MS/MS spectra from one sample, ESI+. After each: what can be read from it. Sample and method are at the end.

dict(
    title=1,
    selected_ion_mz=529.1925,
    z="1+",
    data=[(137.0230, 1.45), (215.1389, 1.25), (231.0763, 100.00, "C12H11N2O3+"), (232.0798, 7.68), (232.1077, 15.55, "C12H14N3O2+"), (233.0918, 5.27, "C12H13N2O3+"), (276.0976, 16.06, "C13H14N3O4+"), (277.1008, 1.48), (294.1080, 5.02, "C13H16N3O5+"), (347.1711, 1.22), (368.1237, 1.63), (375.1660, 1.29), (384.1187, 5.02, "C19H18N3O6+"), (393.1765, 9.59, "C18H25N4O6+"), (394.1800, 1.42), (412.1136, 37.74, "C20H18N3O7+"), (413.1169, 5.63), (430.1241, 3.31)]
)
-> The ion is C25H29N4O9+. This ion alone may not settle the call. (p = 0.96). Elutes at 3.5 min.

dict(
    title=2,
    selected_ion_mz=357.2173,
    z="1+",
    data=[(111.0803, 0.55), (123.0803, 0.66), (129.1021, 6.36, "C6H13N2O+"), (135.0803, 5.94, "C9H11O+"), (144.0444, 0.71), (152.0317, 2.99), (153.0545, 1.29), (186.0197, 2.21), (209.0779, 0.84), (228.0083, 1.19), (272.1642, 0.64), (283.1151, 0.57), (312.1591, 45.78, "C19H22NO3+ (loss of C2H7N)"), (313.1628, 5.35), (329.0560, 0.74), (357.2171, 100.00, "C21H29N2O3+ (precursor)")]
)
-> C21H29N2O3+; most likely C21H28N2O3 as [M+H]+. No structure assigned. (p = 0.95). Elutes at 4.1 min.
Possible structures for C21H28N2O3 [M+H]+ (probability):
CN(C)CCCNC(=O)Oc1ccc(C(C)(C)c2ccc(O)cc2)cc1 (in silico), p=15%
not listed, p=85%

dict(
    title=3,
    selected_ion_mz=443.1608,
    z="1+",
    data=[(120.0808, 3.91), (159.0586, 4.99, "C6H11N2OS+"), (166.0863, 4.34, "C9H12NO2+"), (175.0538, 1.51), (183.0416, 3.95), (184.0968, 4.48, "C9H14NO3+"), (231.1126, 1.73), (232.0969, 1.09), (243.1160, 5.33, "C11H19N2O2S+"), (261.1266, 29.86, "C11H21N2O3S+"), (262.1303, 1.99), (282.0735, 1.15), (327.1734, 1.16), (345.1842, 100.00, "C16H29N2O4S+ (loss of H3PO4)"), (346.1873, 10.83), (359.1035, 6.56, "C11H24N2O7PS+ (loss of C5H8O)"), (424.1865, 1.49)]
)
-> C16H32N2O8PS+; most likely C16H31N2O8PS as [M+H]+. No structure assigned. Likely class: Carboxylic acids and derivatives. (p = 0.93). Elutes at 3.4 min.
Possible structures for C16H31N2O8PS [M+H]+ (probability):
CCCCC(=O)SCCNC(=O)CCNC(=O)C(O)C(C)(C)COP(=O)(O)O (in silico), p=13%
CC(C)CC(=O)SCCNC(=O)CCNC(=O)C(O)C(C)(C)COP(=O)(O)O (in silico), p=6%
not listed, p=81%

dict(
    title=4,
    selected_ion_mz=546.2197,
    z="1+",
    data=[(115.0866, 1.58), (137.0231, 1.81), (154.0498, 1.85), (175.1188, 1.90), (232.1080, 1.24), (251.1025, 3.32), (257.1610, 1.67), (274.1872, 13.11, "C11H24N5O3+"), (276.0977, 7.00, "C13H14N3O4+"), (293.1243, 10.99), (311.1348, 25.27), (312.1387, 2.04), (410.2034, 100.00, "C18H28N5O6+"), (411.2066, 13.81), (429.1405, 2.76), (447.1508, 16.24, "C20H23N4O8+ (loss of C5H9NO)"), (448.1542, 2.10), (546.2191, 26.25, "C25H32N5O9+ (precursor)")]
)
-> C25H32N5O9+; most likely C25H31N5O9 as [M+H]+. No structure assigned. Likely class: Carboxylic acids and derivatives. (p = 0.98). Elutes at 3.4 min.
Possible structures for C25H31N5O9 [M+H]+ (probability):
CC(C)C(NC(=O)C(CCCNC(=N)NC(=O)c1cccc(O)c1O)NC(=O)c1cccc(O)c1O)C(=O)O (in silico), p=16%
not listed, p=84%

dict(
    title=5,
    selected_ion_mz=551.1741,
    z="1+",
    data=[(116.0706, 1.04), (144.0654, 1.35), (270.0849, 9.20, "C12H13N3NaO3+"), (271.0687, 6.15), (298.0798, 2.50), (299.0638, 2.66), (316.0902, 42.41, "C13H15N3NaO5+"), (317.0938, 3.05), (390.1060, 2.12), (406.1006, 10.86, "C19H17N3NaO6+"), (415.1588, 100.00, "C18H24N4NaO6+"), (416.1619, 10.57), (434.0957, 26.29, "C20H17N3NaO7+"), (435.0993, 4.34), (452.1061, 82.13, "C20H19N3NaO8+ (loss of C5H9NO)"), (453.1096, 12.34), (516.1655, 2.09), (551.1746, 70.41, "C25H28N4NaO9+ (precursor)")]
)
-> The ion is C25H28N4NaO9+. This ion alone may not settle the call. (p = 0.96). Elutes at 3.5 min.

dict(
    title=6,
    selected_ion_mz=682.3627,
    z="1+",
    data=[(123.0416, 3.54), (123.0804, 2.04), (137.0572, 2.01), (469.1172, 2.09), (496.2695, 3.22), (525.1802, 24.94, "C27H22FN8O3+"), (526.1833, 2.77), (527.1865, 5.30), (528.1880, 7.42, "C26H23FN9O3+"), (552.3325, 3.94), (581.2430, 100.00, "C31H30FN8O3+"), (582.2467, 17.10), (583.2481, 8.12), (584.2512, 22.16, "C30H31FN9O3+ (loss of C7H14)"), (585.2541, 8.73), (637.3053, 37.06, "C35H38FN8O3+ (loss of C2H7N)"), (638.3099, 9.47), (640.3135, 4.79, "C34H39FN9O3+ (loss of C3H6)")]
)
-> Ion C37H45FN9O3+; neutral C37H44FN9O3, RDBE 20; structure open. Elutes at 8.3 min.

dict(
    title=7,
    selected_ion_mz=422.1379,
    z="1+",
    data=[(123.0802, 0.51), (270.0911, 1.74, "C11H16N3O3S+"), (298.0860, 12.90, "C12H16N3O4S+"), (299.0896, 1.48), (303.0887, 0.71, "C13H19O6S+"), (304.0966, 1.39, "C11H18N3O5S+"), (316.0965, 1.15, "C12H18N3O5S+"), (326.0809, 8.32, "C13H16N3O5S+ (loss of C6H8O)"), (327.0848, 0.96), (344.0916, 5.53, "C13H18N3O6S+ (loss of C6H6)"), (345.0952, 0.66), (360.1378, 2.46, "C18H22N3O3S+ (loss of CH2O3)"), (376.1329, 0.54, "C18H22N3O4S+ (loss of CH2O2)"), (378.1487, 3.42, "C18H24N3O4S+ (loss of CO2)"), (379.1516, 0.88), (394.1435, 12.40, "C18H24N3O5S+ (loss of CO)"), (395.1468, 1.97), (422.1384, 100.00, "C19H24N3O6S+ (precursor)")]
)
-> C19H24N3O6S+ fits the precursor and fragments; [M+H]+ of C19H23N3O6S. Structure not assigned. Elutes at 7.3 min.

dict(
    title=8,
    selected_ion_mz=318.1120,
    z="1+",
    data=[(101.0596, 2.56), (115.0754, 1.66), (123.0804, 2.04), (137.0961, 1.50), (157.0860, 1.60), (169.0858, 1.37), (172.0757, 1.97, "C11H10NO+"), (200.0703, 1.70, "C12H10NO2+"), (255.0803, 1.34, "C19H11O+ (loss of CH5NO2)"), (272.1068, 3.51, "C19H14NO+ (loss of CH2O2)"), (273.0909, 3.27, "C19H13O2+ (loss of CH3NO)"), (277.1041, 1.79), (283.0752, 1.78, "C20H11O2+ (loss of H2O + NH3)"), (290.1176, 1.67, "C19H16NO2+ (loss of CO)"), (300.1018, 7.09, "C20H14NO2+ (loss of H2O)"), (303.0887, 5.68, "C19H13NO3+•"), (304.0966, 12.32, "C19H14NO3+ (loss of CH2)"), (318.1124, 100.00, "C20H16NO3+ (precursor)")]
)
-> C20H16NO3+; most likely C20H15NO3 as [M+H]+. No structure assigned. (p = 0.97). Elutes at 4.9 min.

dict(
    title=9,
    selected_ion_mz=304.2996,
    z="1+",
    data=[(101.0597, 0.79), (109.0648, 1.05), (113.0596, 1.22), (115.0753, 0.57), (121.1011, 0.75, "C9H13+"), (123.0801, 1.38), (123.1169, 0.82, "C9H15+"), (127.0753, 1.15), (167.1066, 0.96), (169.0856, 1.51), (183.1014, 0.74), (187.0949, 0.69), (212.2371, 10.41, "C14H30N+ (loss of C7H8)"), (263.1252, 1.66), (269.1388, 0.53), (304.2997, 100.00, "C21H38N+ (precursor)")]
)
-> The ion is C21H38N+. Likely class: Benzene and substituted derivatives. (p = 0.95). Elutes at 7.0 min.

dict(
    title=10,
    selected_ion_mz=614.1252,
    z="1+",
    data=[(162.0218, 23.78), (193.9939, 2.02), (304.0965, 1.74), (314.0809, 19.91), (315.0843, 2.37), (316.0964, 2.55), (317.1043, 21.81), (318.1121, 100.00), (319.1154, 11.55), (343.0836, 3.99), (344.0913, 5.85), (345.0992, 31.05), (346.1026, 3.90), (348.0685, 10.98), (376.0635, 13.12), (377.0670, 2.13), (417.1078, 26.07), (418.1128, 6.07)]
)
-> Not annotated. Elutes at 4.7 min.

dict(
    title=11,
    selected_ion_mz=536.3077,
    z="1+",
    data=[(126.0550, 2.53), (167.1178, 1.02), (183.1126, 1.30), (195.1127, 4.47, "C10H15N2O2+"), (229.1546, 44.12, "C11H21N2O3+"), (230.1583, 3.00), (308.1603, 2.30), (326.2073, 100.00, "C16H28N3O4+"), (327.2108, 12.18)]
)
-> C26H42N5O7+; most likely C26H41N5O7 as [M+H]+. No structure assigned. Likely class: Polypeptides. (p = 0.99). Elutes at 3.9 min.
Possible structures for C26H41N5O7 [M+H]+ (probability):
CCC(C)C(NC(=O)C1CCCN1C(=O)C1CCCN1C(=O)C(NC(=O)C1CCC(=O)N1)C(C)C)C(=O)O (in silico), p=10%
CC(C)CC(NC(=O)C1CCCN1C(=O)C1CCCN1C(=O)C(NC(=O)C1CCC(=O)N1)C(C)C)C(=O)O (in silico), p=6%
not listed, p=84%

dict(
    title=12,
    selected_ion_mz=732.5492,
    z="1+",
    data=[(107.0853, 2.50), (109.1011, 5.57, "C8H13+"), (111.1168, 4.01, "C8H15+"), (113.0595, 3.34), (117.0908, 4.64, "C6H13O2+"), (121.1011, 3.41), (123.0413, 2.60), (123.0801, 3.94), (123.1165, 4.03, "C9H15+"), (133.0858, 24.32), (134.0890, 2.25), (135.1165, 3.47), (137.1320, 3.47), (177.1118, 7.78), (577.5182, 4.39, "C37H69O4+"), (590.5193, 2.81), (591.5342, 100.00, "C38H71O4+"), (592.5380, 23.77)]
)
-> The ion is C40H79NO8P+. Likely class: Glycerophospholipids. (p = 1.00). Elutes at 7.8 min.

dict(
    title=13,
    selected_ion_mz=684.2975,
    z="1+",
    data=[(116.0706, 15.69, "C5H10NO2+"), (143.1178, 3.68), (196.0605, 3.45), (213.0870, 6.10, "C9H13N2O4+"), (229.1180, 4.28, "C10H17N2O4+"), (231.0975, 17.63, "C9H15N2O5+"), (284.1028, 25.10, "C15H14N3O3+"), (286.1389, 3.37), (296.1033, 10.29, "C16H14N3O3+"), (313.1293, 28.59), (341.1245, 100.00), (342.1287, 7.01), (408.2013, 3.36), (409.1864, 3.76), (426.2137, 22.52), (427.2171, 3.29), (454.2070, 6.16), (551.2240, 8.39, "C27H31N6O7+")]
)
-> C32H42N7O10+; most likely C32H41N7O10 as [M+H]+. No structure assigned. Likely class: Polypeptides. (p = 1.00). Elutes at 3.5 min.

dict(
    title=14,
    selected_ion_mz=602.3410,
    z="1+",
    data=[(102.0548, 4.56, "C4H8NO2+"), (132.1017, 3.85), (155.0704, 2.86), (187.1078, 3.36), (197.1283, 12.24, "C10H17N2O2+"), (201.1232, 14.77, "C9H17N2O3+"), (215.1028, 3.71), (215.1389, 30.08, "C10H19N2O3+"), (225.1232, 14.06, "C11H17N2O3+"), (229.1182, 44.36, "C10H17N2O4+"), (243.1338, 100.00, "C11H19N2O4+"), (244.1375, 5.59), (261.1443, 6.52, "C11H21N2O5+"), (296.1968, 10.21, "C15H26N3O3+"), (324.1917, 14.64, "C16H26N3O4+"), (328.1865, 3.48), (342.2021, 12.90, "C16H28N3O5+"), (360.2126, 4.62, "C16H30N3O6+")]
)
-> C27H48N5O10+; most likely C27H47N5O10 as [M+H]+. No structure assigned. (p = 0.98). Elutes at 3.2 min.

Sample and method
Species: Streptomyces sp.
Mass spectrometer: Q Exactive
Time: 14 days
Extract: methanol
Method: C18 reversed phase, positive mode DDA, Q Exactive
Material: culture extract
Medium: ISP-2 agar
Study: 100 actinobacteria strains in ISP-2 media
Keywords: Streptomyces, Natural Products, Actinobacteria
